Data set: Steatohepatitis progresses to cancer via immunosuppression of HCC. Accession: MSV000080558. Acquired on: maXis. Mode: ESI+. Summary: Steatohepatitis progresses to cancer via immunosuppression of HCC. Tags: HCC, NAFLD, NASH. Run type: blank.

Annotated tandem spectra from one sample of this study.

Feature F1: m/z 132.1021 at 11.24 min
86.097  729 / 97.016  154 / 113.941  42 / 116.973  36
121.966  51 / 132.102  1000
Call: Ion C6H14NO2+, likely [M+H]+ of C6H13NO2; structure open. Class: Carboxylic acids and derivatives. Confidence 0.94.
Structure candidates for C6H13NO2 [M+H]+, most likely first: Isoleucine, CCC(C)C(N)C(=O)O 26%; Leucine, CC(C)CC(N)C(=O)O 5%; not listed 69%
Annotated peaks: 86.097: C5H12N+ (CH2O2 lost); 132.102: C6H14NO2+ (precursor)

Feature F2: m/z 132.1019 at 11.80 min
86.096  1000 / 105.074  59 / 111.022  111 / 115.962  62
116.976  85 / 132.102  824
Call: Ion C6H14NO2+, likely [M+H]+ of C6H13NO2; structure open. Confidence 0.96.
Structure candidates for C6H13NO2 [M+H]+, most likely first: Isoleucine, CCC(C)C(N)C(=O)O 26%; Leucine, CC(C)CC(N)C(=O)O 5%; not listed 69%
Annotated peaks: 86.096: C5H12N+ (CH2O2 lost); 132.102: C6H14NO2+ (precursor)

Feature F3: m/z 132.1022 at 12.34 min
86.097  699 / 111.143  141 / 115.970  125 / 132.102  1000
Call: Ion C6H14NO2+, likely [M+H]+ of C6H13NO2; structure open. Class: Carboxylic acids and derivatives. Confidence 0.93.
Structure candidates for C6H13NO2 [M+H]+, most likely first: Isoleucine, CCC(C)C(N)C(=O)O 26%; Leucine, CC(C)CC(N)C(=O)O 5%; not listed 69%
Annotated peaks: 86.097: C5H12N+ (CH2O2 lost); 132.102: C6H14NO2+ (precursor)

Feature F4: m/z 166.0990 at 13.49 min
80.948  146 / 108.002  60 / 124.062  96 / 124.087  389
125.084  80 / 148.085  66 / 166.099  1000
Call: Unassigned.

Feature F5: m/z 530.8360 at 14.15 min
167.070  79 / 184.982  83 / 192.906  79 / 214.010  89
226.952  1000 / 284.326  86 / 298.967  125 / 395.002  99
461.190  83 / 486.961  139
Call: No confident match or formula.

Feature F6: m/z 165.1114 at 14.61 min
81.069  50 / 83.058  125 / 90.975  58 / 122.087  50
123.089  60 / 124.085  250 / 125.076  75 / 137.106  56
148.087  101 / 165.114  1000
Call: No confident match or formula.

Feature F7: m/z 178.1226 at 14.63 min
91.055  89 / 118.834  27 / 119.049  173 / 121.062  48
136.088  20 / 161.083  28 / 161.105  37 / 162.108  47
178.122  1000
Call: The ion is C11H16NO+. Confidence 0.97.
Annotated peaks: 91.055: C7H7+ (C4H9NO lost); 119.049: C8H7O+ (C3H9N lost); 178.122: C11H16NO+ (precursor)

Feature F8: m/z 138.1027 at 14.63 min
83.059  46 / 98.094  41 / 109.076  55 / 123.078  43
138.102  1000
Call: Ion C7H12N3+, likely [M+H]+ of C7H11N3; structure open. Confidence 0.90.
Structure candidates for C7H11N3 [M+H]+, most likely first: 3-methyl-1,7,8,8a-tetrahydroimidazo[1,2-a]pyrazine, CC1=CNC2CNC=CN12 9%; 2-ethyl-N-methylpyrimidin-5-amine, CCc1ncc(NC)cn1 6%; 3-ethyl-N-methylpyrazin-2-amine, CCc1nccnc1NC 4%; not listed 81%
Annotated peaks: 83.059: C4H7N2+ (C3H5N lost); 109.076: C6H9N2+ (CH3N lost); 138.102: C7H12N3+ (precursor)

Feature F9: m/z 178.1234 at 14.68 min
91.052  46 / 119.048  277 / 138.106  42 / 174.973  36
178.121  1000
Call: The ion is C11H16NO+. Confidence 0.95.
Annotated peaks: 119.048: C8H7O+ (C3H9N lost); 178.121: C11H16NO+ (precursor)
